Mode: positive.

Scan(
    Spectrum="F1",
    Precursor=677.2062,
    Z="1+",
    ions=[(677.206,100,"precursor"),(633.216,82,"C29H38NaO14+ loss of CO2"),(591.206,10,"C27H36NaO13+ loss of C3H2O3"),(457.149,2),(450.112,2),(429.153,3),(365.121,2),(289.053,3,"C9H14NaO9+"),(287.037,3),(271.042,15,"C9H12NaO8+"),(253.032,3,"C9H10NaO7+"),(245.061,2),(243.048,7,"C8H12NaO7+"),(232.071,38,"C11H13NaO4+•"),(227.053,8,"C8H12NaO6+"),(217.048,4,"C10H10NaO4+"),(199.058,3),(185.057,4,"C10H10NaO2+"),(185.041,6),(181.047,3),(153.016,6,"C5H6NaO4+"),(141.052,8,"C5H10NaO3+"),(139.037,2),(131.049,3),(127.000,4,"C3H4NaO4+"),(95.009,3),(82.002,3),(79.016,3)]
)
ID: Ion C30H38NaO16+, likely [M+Na]+ of C30H38O16; structure open. Retention 551 s.

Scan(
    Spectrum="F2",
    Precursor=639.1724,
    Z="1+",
    ions=[(433.113,5,"C21H21O10+"),(415.102,5,"C21H19O9+"),(397.091,3),(379.082,4,"C21H15O7+"),(367.082,3),(337.071,7,"C19H13O6+"),(323.091,2),(313.070,15,"C17H13O6+"),(309.075,2),(295.060,11,"C17H11O5+"),(283.060,12,"C16H11O5+"),(271.060,5,"C15H11O5+"),(267.065,3),(207.066,100,"C11H11O4+"),(179.070,2),(175.039,68,"C10H7O3+"),(157.040,2),(147.044,32,"C9H7O2+"),(119.049,33,"C8H7O+"),(91.054,16,"C7H7+")]
)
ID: Ion C32H31O14+, likely [M+H]+ of C32H30O14; structure open. Class: Flavonoids. Retention 552 s.
Candidates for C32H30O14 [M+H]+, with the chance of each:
- COc1cc(C=CC(=O)OC2C(c3c(O)cc4oc(-c5ccc(O)cc5)cc(=O)c4c3O)OC(CO)C(O)C2O)cc(OC)c1O 0.44
- COc1cc(C=CC(=O)Oc2cc3oc(-c4ccc(O)cc4)cc(=O)c3c(O)c2C2OC(CO)C(O)C(O)C2O)cc(OC)c1O 0.04
- other 0.52

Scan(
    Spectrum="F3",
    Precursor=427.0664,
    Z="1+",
    ions=[(427.067,100,"precursor"),(409.057,4,"C21H13O9+ loss of H2O"),(399.072,6,"C20H15O9+ loss of CO"),(381.061,15,"C20H13O8+ loss of CH2O2"),(371.078,2,"C19H15O8+ loss of C2O2"),(371.040,7,"C18H11O9+ loss of C3H4O"),(363.051,2,"C20H11O7+ loss of CH2O2 + H2O"),(353.067,8,"C19H13O7+ loss of C2H2O3"),(353.029,14),(343.083,2,"C18H15O7+ loss of C3O3"),(339.050,13,"C18H11O7+ loss of C3H4O3"),(329.066,37,"C17H13O7+ loss of C4H2O3"),(327.050,25,"C17H11O7+"),(326.043,2),(325.071,6,"C18H13O6+"),(325.034,6,"C17H9O7+"),(313.071,2,"C17H13O6+"),(313.034,2,"C16H9O7+"),(311.055,16,"C17H11O6+"),(300.063,11,"C16H12O6+•"),(299.055,31,"C16H11O6+"),(297.040,8,"C16H9O6+"),(287.055,12,"C15H11O6+"),(283.060,5,"C16H11O5+"),(183.029,2,"C8H7O5+"),(165.018,2,"C8H5O4+"),(137.023,2,"C7H5O3+"),(101.023,4,"C4H5O3+")]
)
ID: The ion is C21H15O10+. Retention 553 s.

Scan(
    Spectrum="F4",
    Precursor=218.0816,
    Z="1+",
    ions=[(218.082,38,"precursor"),(190.050,60,"C10H8NO3+ loss of C2H4"),(162.055,100,"C9H8NO2+ loss of C3H4O")]
)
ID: Ion C12H12NO3+, likely [M+H]+ of C12H11NO3; structure open. Retention 554 s.
Candidates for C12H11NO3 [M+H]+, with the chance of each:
- ethyl 4-oxo-1H-quinoline-2-carboxylate, CCOC(=O)c1cc(=O)c2ccccc2[nH]1 0.13
- other 0.87

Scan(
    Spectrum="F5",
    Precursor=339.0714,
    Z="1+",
    ions=[(339.072,68,"precursor"),(321.061,15,"C15H13O8+ loss of H2O"),(311.055,8),(307.096,11),(295.081,9,"C14H15O7+ loss of CO2"),(293.065,12,"C14H13O7+ loss of CH2O2"),(264.078,7),(251.107,6),(249.076,28,"C13H13O5+ loss of C2H2O4"),(249.040,100,"C12H9O6+ loss of C3H6O3"),(233.044,6,"C12H9O5+"),(231.065,6,"C13H11O4+"),(229.049,5,"C13H9O4+"),(205.050,54,"C11H9O4+"),(195.029,6,"C9H7O5+"),(177.055,56,"C10H9O3+"),(153.018,17,"C7H5O4+"),(145.029,27,"C9H5O2+"),(127.039,5,"C6H7O3+"),(121.101,5),(117.034,6,"C8H5O+"),(109.101,5),(107.086,5,"C8H11+"),(95.086,6,"C7H11+"),(93.070,5,"C7H9+"),(91.054,17,"C7H7+"),(81.070,6,"C6H9+"),(81.034,7,"C5H5O+")]
)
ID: Ion C15H15O9+, likely [M+H]+ of C15H14O9; structure open. Retention 555 s.

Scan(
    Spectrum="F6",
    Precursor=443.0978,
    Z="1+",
    ions=[(443.098,14,"precursor"),(425.087,89,"C22H17O9+ loss of H2O"),(410.064,4),(407.077,6,"C22H15O8+ loss of 2 H2O"),(401.088,3),(383.151,5),(383.076,8,"C20H15O8+ loss of C2H4O2"),(379.082,5,"C21H15O7+ loss of CH2O2 + H2O"),(369.099,6,"C20H17O7+ loss of C2H2O3"),(369.060,6,"C19H13O8+ loss of C3H6O2"),(355.081,4),(353.066,4),(351.087,10,"C20H15O6+ loss of C2H4O4"),(343.082,9,"C18H15O7+"),(341.103,4),(341.066,17,"C18H13O7+"),(337.071,4),(327.087,7,"C18H15O6+"),(327.050,14,"C17H11O7+"),(325.071,10,"C18H13O6+"),(313.070,100,"C17H13O6+"),(301.070,16,"C16H13O6+"),(298.047,15,"C16H10O6+•"),(286.046,5),(183.029,4),(165.091,3),(165.018,4),(151.039,4)]
)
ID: The ion is C22H19O10+. Class: Flavonoids. Retention 556 s.

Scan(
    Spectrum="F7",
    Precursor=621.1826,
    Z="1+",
    ions=[(433.113,19,"C21H21O10+"),(415.103,76,"C21H19O9+"),(397.093,92,"C21H17O8+"),(379.082,66,"C21H15O7+"),(369.098,6,"C20H17O7+"),(353.066,15),(351.087,30,"C20H15O6+"),(337.071,16,"C19H13O6+"),(333.076,6,"C20H13O5+"),(329.065,9),(325.070,7),(323.092,18,"C19H15O5+"),(323.055,10),(313.070,28,"C17H13O6+"),(311.054,9,"C17H11O6+"),(309.075,24,"C18H13O5+"),(307.060,17,"C18H11O5+"),(299.055,8,"C16H11O6+"),(297.075,14,"C17H13O5+"),(295.060,17,"C17H11O5+"),(283.060,100,"C16H11O5+"),(281.081,7,"C17H13O4+"),(271.060,16,"C15H11O5+"),(189.076,7),(129.055,36,"C6H9O3+"),(111.044,17),(85.029,8,"C4H5O2+"),(83.049,16)]
)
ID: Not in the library, but it fragments like Isovitexin 2''-O-arabinoside (O=c1cc(-c2ccc(O)cc2)oc2cc(O)c(C3OC(CO)C(O)C(O)C3OC3OCC(O)C(O)C3O)c(O)c12) offset by +56.0262 = +C3H4O. Ion C29H33O15+, neutral C29H32O15. The link is tentative. Retention 556 s.

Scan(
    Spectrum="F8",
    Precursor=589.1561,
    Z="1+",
    ions=[(443.098,78,"C22H19O10+"),(425.087,100,"C22H17O9+"),(407.077,7,"C22H15O8+"),(397.093,5,"C21H17O8+"),(383.077,6,"C20H15O8+"),(379.082,10,"C21H15O7+"),(371.077,7,"C19H15O8+"),(369.099,5,"C20H17O7+"),(369.060,5,"C19H13O8+"),(355.083,4,"C19H15O7+"),(353.066,11,"C19H13O7+"),(351.087,8,"C20H15O6+"),(343.082,17,"C18H15O7+"),(341.104,5,"C19H17O6+"),(341.066,22,"C18H13O7+"),(340.058,9),(339.051,27,"C18H11O7+"),(337.070,6,"C19H13O6+"),(329.066,15,"C17H13O7+"),(327.087,12,"C18H15O6+"),(327.050,9,"C17H11O7+"),(325.071,11,"C18H13O6+"),(313.070,67,"C17H13O6+"),(301.071,10,"C16H13O6+"),(298.048,5),(86.097,8),(85.029,7,"C4H5O2+"),(71.050,7,"C4H7O+")]
)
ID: Ion C28H29O14+, likely [M+H]+ of C28H28O14; structure open. Class: Flavonoids. Retention 560 s.

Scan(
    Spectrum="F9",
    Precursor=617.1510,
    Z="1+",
    ions=[(429.082,72,"C21H17O10+"),(411.072,100,"C21H15O9+"),(393.062,7,"C21H13O8+"),(383.076,3),(369.062,7,"C19H13O8+"),(365.066,6,"C20H13O7+"),(355.083,6,"C19H15O7+"),(355.044,5,"C18H11O8+"),(341.066,4),(339.051,6,"C18H11O7+"),(337.071,12,"C19H13O6+"),(329.066,9,"C17H13O7+"),(327.087,5,"C18H15O6+"),(327.050,16,"C17H11O7+"),(323.055,4,"C18H11O6+"),(315.049,5,"C16H11O7+"),(313.070,7,"C17H13O6+"),(313.034,12,"C16H9O7+"),(311.055,12,"C17H11O6+"),(299.055,84,"C16H11O6+"),(287.055,21,"C15H11O6+"),(283.061,3),(189.076,3),(129.055,19,"C6H9O3+"),(111.044,11,"C6H7O2+"),(85.029,4,"C4H5O2+"),(83.049,11,"C5H7O+"),(71.050,3)]
)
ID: Ion C29H29O15+, likely [M+H]+ of C29H28O15; structure open. Class: Flavonoids. Retention 561 s.

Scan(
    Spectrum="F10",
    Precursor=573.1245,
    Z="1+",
    ions=[(447.347,3),(427.067,98,"C21H15O10+"),(399.071,4),(381.061,11,"C20H13O8+"),(371.039,6,"C18H11O9+"),(355.045,4,"C18H11O8+"),(353.067,6,"C19H13O7+"),(353.030,8),(339.051,8,"C18H11O7+"),(329.066,19,"C17H13O7+"),(327.050,100,"C17H11O7+"),(325.071,4,"C18H13O6+"),(325.035,12,"C17H9O7+"),(323.091,4),(311.055,8,"C17H11O6+"),(300.062,5),(299.055,43,"C16H11O6+"),(297.040,5,"C16H9O6+"),(287.055,7,"C15H11O6+"),(283.059,2),(183.029,3),(129.055,4),(127.039,3),(111.044,5,"C6H7O2+"),(109.028,5,"C6H5O2+"),(85.029,18,"C4H5O2+"),(83.049,9,"C5H7O+"),(71.049,6,"C4H7O+")]
)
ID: Ion C27H25O14+, likely [M+H]+ of C27H24O14; structure open. Class: Flavonoids. Retention 562 s.

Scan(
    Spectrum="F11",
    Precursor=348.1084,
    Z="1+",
    ions=[(330.097,18,"C17H16NO6+ loss of H2O"),(302.102,100,"C16H16NO5+ loss of CH2O2"),(287.079,6),(286.071,13,"C15H12NO5+ loss of C2H6O2"),(270.076,3),(269.069,3),(242.081,6,"C14H12NO3+"),(241.074,5),(227.058,2),(84.045,3)]
)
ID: C17H18NO7+ fits the precursor and fragments; [M+H]+ of C17H17NO7. Structure not assigned. Retention 562 s.

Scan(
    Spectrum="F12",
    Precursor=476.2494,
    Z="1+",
    ions=[(448.306,12),(386.268,2),(368.259,3),(306.206,3),(193.159,23,"C13H21O+"),(190.123,3),(175.148,100,"C13H19+"),(151.148,4),(149.133,3),(147.117,9,"C11H15+"),(137.096,8,"C9H13O+"),(135.117,8,"C10H15+"),(133.101,39,"C10H13+"),(121.101,2),(119.086,29,"C9H11+"),(109.101,15,"C8H13+"),(107.086,3),(105.070,10,"C8H9+"),(95.086,13,"C7H11+"),(93.070,3),(91.054,2),(81.070,3)]
)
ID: Ion C22H38NO10+, likely [M+NH4]+ of C22H34O10; structure open. Retention 566 s.
Candidates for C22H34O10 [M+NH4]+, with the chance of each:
- CC1=CC(=O)CC(C)(C)C1CCC(C)OC1OC(COC(=O)CC(=O)O)C(O)C(O)C1O 0.26
- other 0.74

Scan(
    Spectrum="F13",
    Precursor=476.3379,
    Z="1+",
    ions=[(476.338,100,"precursor"),(458.330,2),(448.306,15,"C26H42NO5+ loss of C2H4"),(386.269,3,"C24H36NO3+ loss of C4H10O2"),(368.260,4),(306.206,5,"C18H28NO3+"),(193.159,8,"C13H21O+"),(190.123,5,"C12H16NO+"),(176.108,2),(175.148,60,"C13H19+"),(162.091,3,"C10H12NO+"),(147.117,4,"C11H15+"),(137.096,3,"C9H13O+"),(135.117,3,"C10H15+"),(133.101,18,"C10H13+"),(127.039,2),(122.068,2),(121.101,2),(121.065,6,"C8H9O+"),(119.086,18,"C9H11+"),(109.101,7,"C8H13+"),(107.086,2),(105.070,12,"C8H9+"),(95.086,6,"C7H11+"),(93.070,2),(91.054,2),(85.029,3,"C4H5O2+"),(81.070,3,"C6H9+")]
)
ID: Tentative composition C28H46NO5+. Retention 569 s.

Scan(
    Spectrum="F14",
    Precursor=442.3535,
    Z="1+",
    ions=[(442.354,22,"precursor"),(424.343,23,"C25H46NO4+ loss of H2O"),(353.126,8),(300.253,100,"C17H34NO3+"),(282.242,6,"C17H32NO2+"),(272.222,7,"C15H30NO3+"),(254.212,26,"C15H28NO2+"),(228.196,15,"C13H26NO2+"),(206.163,7),(184.133,5,"C10H18NO2+"),(178.168,8),(177.164,5,"C13H21+"),(176.152,24),(175.148,18,"C13H19+"),(133.101,9,"C10H13+"),(130.123,20,"C7H16NO+"),(127.039,5,"C6H7O3+"),(122.105,5),(121.101,8,"C9H13+"),(120.089,6),(119.086,9,"C9H11+"),(109.101,6,"C8H13+"),(107.086,10,"C8H11+"),(95.086,8,"C7H11+"),(93.070,7,"C7H9+"),(88.112,6,"C5H14N+"),(85.029,8,"C4H5O2+"),(81.070,9,"C6H9+")]
)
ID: Tentative composition C25H48NO5+. Retention 571 s.

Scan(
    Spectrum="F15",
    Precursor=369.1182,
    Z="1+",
    ions=[(351.108,4),(277.216,3),(207.066,100,"C11H11O4+"),(177.055,11,"C10H9O3+"),(175.039,58,"C10H7O3+"),(157.040,2),(147.044,27,"C9H7O2+"),(145.029,6),(127.039,5),(119.086,2,"C9H11+"),(119.049,25,"C8H7O+"),(109.101,2),(107.086,2),(95.086,2),(93.070,3,"C7H9+"),(91.054,13,"C7H7+"),(81.070,4),(81.034,3)]
)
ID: Level 3: related to the [M+H]+ ion of Sinapoyl malate, COc1cc(C=CC(=O)OC(CC(=O)O)C(=O)O)cc(OC)c1O, with +C2H4 (+28.0313 Da). Ion C17H21O9+, neutral C17H20O9. The formula is firmer than the structure. Retention 572 s.

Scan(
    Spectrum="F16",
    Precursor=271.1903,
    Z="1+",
    ions=[(271.190,66,"precursor"),(253.181,4,"C15H25O3+ loss of H2O"),(179.143,13,"C12H19O+ loss of C3H8O3"),(161.133,34,"C12H17+"),(137.133,6,"C10H17+"),(137.096,4),(135.117,9,"C10H15+"),(133.101,17,"C10H13+"),(123.081,7),(121.101,6,"C9H13+"),(119.086,26,"C9H11+"),(111.080,4,"C7H11O+"),(109.101,14,"C8H13+"),(109.065,3),(107.086,8,"C8H11+"),(105.070,16,"C8H9+"),(99.081,6,"C6H11O+"),(97.101,5,"C7H13+"),(97.065,16,"C6H9O+"),(95.086,100,"C7H11+"),(93.070,22,"C7H9+"),(91.054,20,"C7H7+"),(85.065,9),(83.086,21,"C6H11+"),(83.049,3,"C5H7O+"),(81.070,77,"C6H9+"),(79.055,20,"C6H7+"),(71.050,9)]
)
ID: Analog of MG 18:2; mass difference -84.0939, -C6H12. Formula C15H26O4, [M+H]+. Treat the relationship as a lead only. Retention 574 s.

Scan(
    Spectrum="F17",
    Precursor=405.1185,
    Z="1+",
    ions=[(405.119,61,"precursor"),(331.081,100,"C17H15O7+ loss of C3H6O2"),(316.058,7),(315.050,40,"C16H11O7+ loss of C4H10O2"),(302.042,2),(299.055,2),(287.055,4),(286.048,2),(270.052,12,"C15H10O5+•"),(134.105,3),(133.102,3)]
)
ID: Ion C20H21O9+, likely [M+H]+ of C20H20O9; structure open. Class: Flavonoids. Retention 574 s.

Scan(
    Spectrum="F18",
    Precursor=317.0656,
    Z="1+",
    ions=[(317.066,100,"precursor"),(302.042,44,"C15H10O7+•"),(274.047,20,"C14H10O6+•")]
)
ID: The ion is C16H13O7+. Class: Flavonoids. Retention 574 s.

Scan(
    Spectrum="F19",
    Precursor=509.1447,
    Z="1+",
    ions=[(509.145,20,"precursor"),(491.134,21,"C27H23O9+ loss of H2O"),(427.082,2),(367.082,4),(355.082,100,"C19H15O7+"),(340.058,12,"C18H12O7+•"),(339.051,9,"C18H11O7+"),(322.048,10,"C18H10O6+•"),(295.060,5,"C17H11O5+"),(294.052,9),(266.057,2),(137.060,40,"C8H9O2+"),(122.036,3),(109.065,3),(81.070,2)]
)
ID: The ion is C27H25O10+. Retention 575 s.

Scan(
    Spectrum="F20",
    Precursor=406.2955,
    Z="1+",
    ions=[(406.296,43,"precursor"),(282.206,12,"C16H28NO3+"),(140.107,100,"C8H14NO+"),(113.060,2),(83.073,3),(70.066,10,"C4H8N+")]
)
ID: The ion is C24H40NO4+. Retention 576 s.

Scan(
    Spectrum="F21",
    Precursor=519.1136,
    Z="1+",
    ions=[(519.114,20,"precursor"),(501.104,11,"C24H21O12+ loss of H2O"),(483.092,6,"C24H19O11+ loss of 2 H2O"),(457.115,6,"C23H21O10+ loss of CH2O3"),(439.103,10,"C23H19O9+ loss of CH4O4"),(415.103,3),(397.093,6,"C21H17O8+"),(379.082,11,"C21H15O7+"),(361.071,4),(351.087,3),(343.082,5,"C18H15O7+"),(337.071,17,"C19H13O6+"),(333.075,3),(329.067,3),(325.070,5,"C18H13O6+"),(323.091,8,"C19H15O5+"),(313.070,100,"C17H13O6+"),(311.055,4,"C17H11O6+"),(309.076,4,"C18H13O5+"),(299.055,4,"C16H11O6+"),(297.075,9,"C17H13O5+"),(295.060,32,"C17H11O5+"),(284.068,17,"C16H12O5+•"),(283.060,50,"C16H11O5+"),(271.060,5,"C15H11O5+"),(136.062,11),(121.029,6,"C7H5O2+"),(85.029,4)]
)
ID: Ion C24H23O13+, likely [M+H]+ of C24H22O13; structure open. Retention 576 s.

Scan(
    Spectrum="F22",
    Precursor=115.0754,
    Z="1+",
    ions=[(115.076,35,"precursor"),(97.065,38,"C6H9O+ loss of H2O"),(92.948,4),(91.948,3),(90.948,3),(87.044,3),(80.035,2),(74.938,6),(73.938,6),(73.065,100,"C4H9O+ loss of C2H2O"),(73.029,33,"C3H5O2+ loss of C3H6"),(72.937,8),(72.028,5),(71.029,12)]
)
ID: The ion is C6H11O2+. Retention 577 s.

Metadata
Source given for the study: Solanum lycopersicum
Instrument: Q Exactive
Extract: methanol-water (1:1)
Method: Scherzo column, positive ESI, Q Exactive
Material: soil
Dataset: Tomato Endophyte Positive Mode
